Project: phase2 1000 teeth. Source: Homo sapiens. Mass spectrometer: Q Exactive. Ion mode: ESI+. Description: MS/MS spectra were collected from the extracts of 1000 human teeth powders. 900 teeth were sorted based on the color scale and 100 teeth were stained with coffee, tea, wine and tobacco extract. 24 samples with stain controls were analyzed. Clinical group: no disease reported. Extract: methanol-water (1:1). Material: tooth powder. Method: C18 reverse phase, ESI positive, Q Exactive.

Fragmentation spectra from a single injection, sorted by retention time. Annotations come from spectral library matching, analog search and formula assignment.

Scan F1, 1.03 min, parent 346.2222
81.0701 70 "C6H9+"
84.0809 51 "C5H10N+"
95.0855 12
101.0233 21
102.0913 999 "C5H12NO+"
123.1168 234 "C9H15+"
128.1070 44 "C7H14NO+"
145.0494 51 "C6H9O4+"
146.1178 22
184.1693 15
346.2226 454 "C17H32NO6+ (precursor)"
Interpretation: The ion is C17H32NO6+. Confidence 0.99.

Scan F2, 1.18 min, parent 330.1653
84.0444 335 "C4H6NO+"
86.0964 869 "C5H12N+"
88.0393 154 "C3H6NO2+"
106.0498 999 "C3H8NO3+"
113.0708 19
116.0708 14
129.0659 93 "C5H9N2O2+"
141.0659 91 "C6H9N2O2+"
152.1064 14
197.1281 770 "C10H17N2O2+"
201.1226 36
219.1340 12
225.1230 100 "C11H17N2O3+"
312.1542 119 "C14H22N3O5+ (loss of H2O)"
Interpretation: The ion is C14H24N3O6+. Class: Carboxylic acids and derivatives. Confidence 1.00.
Possible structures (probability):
Glu-Leu-Ser, CC(C)CC(NC(=O)C(N)CCC(=O)O)C(=O)NC(CO)C(=O)O as [M+H-H2O]+ 12%
CC(C)CC(NC(=O)C1CCC(=O)N1)C(=O)NC(CO)C(=O)O as [M+H]+ (in silico) 7%
Glu-Ile-Ser, CCC(C)C(NC(=O)C(N)CCC(=O)O)C(=O)NC(CO)C(=O)O as [M+H-H2O]+ 4%
other 77%

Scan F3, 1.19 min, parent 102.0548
79.0180 287
84.0444 670 "C4H6NO+ (loss of H2O)"
84.0809 38
85.0284 277 "C4H5O2+ (loss of NH3)"
85.0647 12
88.0231 189
97.0078 10
102.0549 999 "C4H8NO2+ (precursor)"
Interpretation: Likely formula C4H7NO2 ([M+H]+, ion C4H8NO2+). Confidence 0.99.
Possible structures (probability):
.gamma.-Amino-.beta.-hydroxybutyric acid, NCC(O)CC(=O)O as [M+H-H2O]+ 19%
4-aminobut-2-enoic acid, NCC=CC(=O)O as [M+H]+ 4%
3-iminobutanoic acid, CC(=N)CC(=O)O as [M+H]+ 3%
other 74%

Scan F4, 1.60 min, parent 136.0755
91.0541 999 "C7H7+ (loss of CH3NO)"
118.0651 18
136.0755 335 "C8H10NO+ (precursor)"
Interpretation: The ion is C8H10NO+. Class: Benzene and substituted derivatives. Confidence 1.00.

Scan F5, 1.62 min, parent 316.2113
81.0699 66 "C6H9+"
84.0807 45 "C5H10N+"
95.0853 12
102.0911 999 "C5H12NO+"
115.0387 49 "C5H7O3+"
123.1166 242 "C9H15+"
128.1067 42 "C7H14NO+"
133.0492 13
184.1693 18
316.2111 460 "C16H30NO5+ (precursor)"
Interpretation: Likely formula C16H29NO5 ([M+H]+, ion C16H30NO5+). Class: Fatty Acyls. Confidence 0.91.
Possible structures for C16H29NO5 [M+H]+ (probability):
COC(=O)CCC(=O)OCCN1C(C)(C)CC(O)CC1(C)C 11%
CC1(C)CC(OC(=O)CCCC(=O)O)CC(C)(C)N1CCO (in silico) 3%
COC(=O)CCC(=O)OC1CC(C)(C)N(CCO)C(C)(C)C1 (in silico) 3%
other 83%

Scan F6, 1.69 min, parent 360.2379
76.0760 61 "C3H10NO+"
81.0700 106 "C6H9+"
84.0809 115 "C5H10N+"
85.0646 57 "C5H9O+"
86.0963 42 "C5H12N+"
99.0439 35
101.0234 16
102.0911 47 "C5H12NO+"
103.0750 14
115.0388 40 "C5H7O3+"
116.1069 999 "C6H14NO+"
123.1167 280 "C9H15+"
129.0906 42 "C7H13O2+"
132.1018 37
142.1224 32
145.0493 50 "C6H9O4+"
159.0651 184 "C7H11O4+"
176.0920 107 "C7H14NO4+"
183.1128 38
201.1230 55
216.1230 633 "C10H18NO4+"
360.2380 974 "C18H34NO6+ (precursor)"
Interpretation: Likely formula C18H33NO6 ([M+H]+, ion C18H34NO6+). Confidence 0.92.

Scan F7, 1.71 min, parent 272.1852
79.0543 5
81.0699 119 "C6H9+"
84.0808 86 "C5H10N+"
95.0855 18 "C7H11+"
115.0388 90 "C5H7O3+"
116.1071 10
123.1167 364 "C9H15+"
133.0493 20 "C5H9O4+"
140.1432 102 "C9H18N+"
200.1460 14
202.1069 12
272.1852 999 "C14H26NO4+ (precursor)"
Interpretation: The ion is C14H26NO4+. Confidence 1.00.

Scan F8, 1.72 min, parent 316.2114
81.0699 69 "C6H9+"
84.0807 43 "C5H10N+"
95.0854 13
102.0912 999 "C5H12NO+"
115.0387 49 "C5H7O3+"
123.1166 242 "C9H15+"
128.1067 42 "C7H14NO+"
133.0491 13
184.1692 19
316.2111 461 "C16H30NO5+ (precursor)"
Interpretation: Likely formula C16H29NO5 ([M+H]+, ion C16H30NO5+). Class: Fatty Acyls. Confidence 0.91.
Possible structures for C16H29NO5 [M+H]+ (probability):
COC(=O)CCC(=O)OCCN1C(C)(C)CC(O)CC1(C)C 11%
CC1(C)CC(OC(=O)CCCC(=O)O)CC(C)(C)N1CCO (in silico) 3%
COC(=O)CCC(=O)OC1CC(C)(C)N(CCO)C(C)(C)C1 (in silico) 3%
other 83%

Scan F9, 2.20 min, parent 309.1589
81.0700 6
84.0808 7
116.1070 23 "C6H14NO+"
123.1165 15 "C9H15+"
145.0495 6
158.0836 35 "C10H10N2+•"
171.0911 26 "C11H11N2+"
216.1227 6
251.1170 7
252.1250 5
276.0471 5
279.1115 6
280.1201 237 "C17H16N2O2+•"
281.1279 60 "C17H17N2O2+ (loss of C2H4)"
294.1001 6
309.1589 999 "C19H21N2O2+ (precursor)"
Interpretation: Likely formula C19H20N2O2 ([M+H]+, ion C19H21N2O2+). Confidence 0.72.

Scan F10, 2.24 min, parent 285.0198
78.0339 11
79.0179 15
92.0493 73 "C6H6N+"
96.0442 13
108.0442 474 "C6H6NO+"
110.0599 30 "C6H8NO+"
130.0164 47 "C4H5ClN3+"
156.0111 999 "C6H6NO2S+"
285.0200 130 "C10H10ClN4O2S+ (precursor)"
Interpretation: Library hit: Sulfachloropyridazine; C10H9ClN4O2S; [M+H]+; Nc1ccc(S(=O)(=O)Nc2ccc(Cl)nn2)cc1. Belongs to Benzenoids / Benzene and substituted derivatives.

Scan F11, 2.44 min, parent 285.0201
81.0699 13
92.0494 56 "C6H6N+"
108.0443 497 "C6H6NO+"
110.0600 39 "C6H8NO+"
123.1166 19
130.0166 61 "C4H5ClN3+"
156.0113 999 "C6H6NO2S+"
202.1076 23
267.1122 18
285.0203 128 "C10H10ClN4O2S+ (precursor)"
Interpretation: Neutral formula C10H9ClN4O2S ([M+H]+); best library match Sulfachloropyridazine, SMILES Nc1ccc(S(=O)(=O)Nc2ccc(Cl)nn2)cc1. Class: Benzenoids / Benzene and substituted derivatives.

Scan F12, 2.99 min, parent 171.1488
83.0856 98 "C6H11+ (loss of C3H8N2O)"
84.0444 27 "C4H6NO+ (loss of C5H13N)"
86.0601 79 "C4H8NO+ (loss of C5H11N)"
87.0667 21
88.9525 517
89.0709 674 "C3H9N2O+ (loss of C6H10)"
95.0855 25
98.8610 17
100.1117 144 "C6H14N+ (loss of C3H5NO)"
106.9629 152
107.0854 24
124.9739 134
125.0968 26
126.0546 131
129.0652 24
142.9838 20
147.9692 26
153.0912 21
171.1490 999 "C9H19N2O+ (precursor)"
Interpretation: Likely formula C9H18N2O ([M+H]+, ion C9H19N2O+). Confidence 0.94.
Possible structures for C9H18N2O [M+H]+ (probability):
2-amino-N-cyclohexylpropanamide, CC(N)C(=O)NC1CCCCC1 14%
1-Cyclohexyl-3-ethylurea, CCNC(=O)NC1CCCCC1 6%
other 80%

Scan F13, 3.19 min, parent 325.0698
268.0359 23
268.0640 21
269.0440 272 "C15H9O5+ (loss of C3H4O)"
296.0306 94
297.0386 404 "C16H9O6+ (loss of C2H4)"
297.0747 136 "C17H13O5+ (loss of CO)"
325.0701 999 "C18H13O6+ (precursor)"
Interpretation: The ion is C18H13O6+. Confidence 0.98.

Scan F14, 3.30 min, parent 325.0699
268.0355 16
269.0439 267 "C15H9O5+ (loss of C3H4O)"
296.0304 93
297.0384 401 "C16H9O6+ (loss of C2H4)"
297.0744 138 "C17H13O5+ (loss of CO)"
325.0699 999 "C18H13O6+ (precursor)"
Interpretation: The ion is C18H13O6+. Confidence 0.98.

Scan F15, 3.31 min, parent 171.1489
75.0890 15
83.0855 100 "C6H11+ (loss of C3H8N2O)"
86.0600 75 "C4H8NO+ (loss of C5H11N)"
88.9525 504
89.0709 660 "C3H9N2O+ (loss of C6H10)"
98.0599 19
100.1120 153 "C6H14N+ (loss of C3H5NO)"
106.9631 106
107.0859 26
124.9736 91
126.0546 138
129.0666 18
129.1022 19
130.0163 23
147.9690 36
147.9897 53
165.9774 20
171.1490 999 "C9H19N2O+ (precursor)"
Interpretation: Likely formula C9H18N2O ([M+H]+, ion C9H19N2O+). Confidence 0.95.
Possible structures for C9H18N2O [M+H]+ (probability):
2-amino-N-cyclohexylpropanamide, CC(N)C(=O)NC1CCCCC1 14%
1-Cyclohexyl-3-ethylurea, CCNC(=O)NC1CCCCC1 6%
other 80%

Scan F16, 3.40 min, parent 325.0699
83.9099 5
120.9866 5
122.0596 7
156.0769 9
170.0265 10
178.0849 7
209.1169 8
268.0350 9
269.0440 288 "C15H9O5+ (loss of C3H4O)"
296.0307 85
297.0385 381 "C16H9O6+ (loss of C2H4)"
297.0746 138 "C17H13O5+ (loss of CO)"
325.0699 999 "C18H13O6+ (precursor)"
Interpretation: The ion is C18H13O6+. Confidence 0.98.

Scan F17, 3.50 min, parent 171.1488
77.8846 14
83.0855 109 "C6H11+ (loss of C3H8N2O)"
84.0443 17
86.0601 75 "C4H8NO+ (loss of C5H11N)"
88.9525 446
89.0709 615 "C3H9N2O+ (loss of C6H10)"
100.1119 105 "C6H14N+ (loss of C3H5NO)"
106.9631 155
124.9738 109
126.0546 128
129.0654 23
147.9689 18
147.9895 29
171.1490 999 "C9H19N2O+ (precursor)"
Interpretation: Likely formula C9H18N2O ([M+H]+, ion C9H19N2O+). Confidence 0.95.
Possible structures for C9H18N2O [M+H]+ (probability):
2-amino-N-cyclohexylpropanamide, CC(N)C(=O)NC1CCCCC1 14%
1-Cyclohexyl-3-ethylurea, CCNC(=O)NC1CCCCC1 6%
other 80%

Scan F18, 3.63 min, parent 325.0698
120.9873 13
122.9904 9
237.1123 8
268.0364 15
269.0440 310 "C15H9O5+ (loss of C3H4O)"
296.0305 100
297.0385 437 "C16H9O6+ (loss of C2H4)"
297.0747 125 "C17H13O5+ (loss of CO)"
325.0700 999 "C18H13O6+ (precursor)"
Interpretation: The ion is C18H13O6+. Confidence 0.98.

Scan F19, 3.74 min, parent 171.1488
83.0855 123 "C6H11+ (loss of C3H8N2O)"
84.0810 18
86.0597 53 "C4H8NO+ (loss of C5H11N)"
88.9525 470
89.0709 674 "C3H9N2O+ (loss of C6H10)"
100.1118 145 "C6H14N+ (loss of C3H5NO)"
106.9628 126
107.0855 16
124.9733 85
126.0547 82
129.1028 18
147.9692 32
171.1490 999 "C9H19N2O+ (precursor)"
Interpretation: Likely formula C9H18N2O ([M+H]+, ion C9H19N2O+). Confidence 0.95.
Possible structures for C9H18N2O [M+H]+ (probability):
2-amino-N-cyclohexylpropanamide, CC(N)C(=O)NC1CCCCC1 14%
1-Cyclohexyl-3-ethylurea, CCNC(=O)NC1CCCCC1 6%
other 80%

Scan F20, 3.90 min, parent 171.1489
83.0858 133 "C6H11+ (loss of C3H8N2O)"
86.0601 27 "C4H8NO+ (loss of C5H11N)"
88.9525 404
89.0709 607 "C3H9N2O+ (loss of C6H10)"
90.9480 15
98.0599 23
100.1122 131 "C6H14N+ (loss of C3H5NO)"
106.9632 72
124.9736 93
126.0550 100
136.9046 17
147.9691 60
151.0370 16
171.1491 999 "C9H19N2O+ (precursor)"
Interpretation: Likely formula C9H18N2O ([M+H]+, ion C9H19N2O+). Confidence 0.95.
Possible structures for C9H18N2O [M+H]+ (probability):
2-amino-N-cyclohexylpropanamide, CC(N)C(=O)NC1CCCCC1 14%
1-Cyclohexyl-3-ethylurea, CCNC(=O)NC1CCCCC1 6%
other 80%
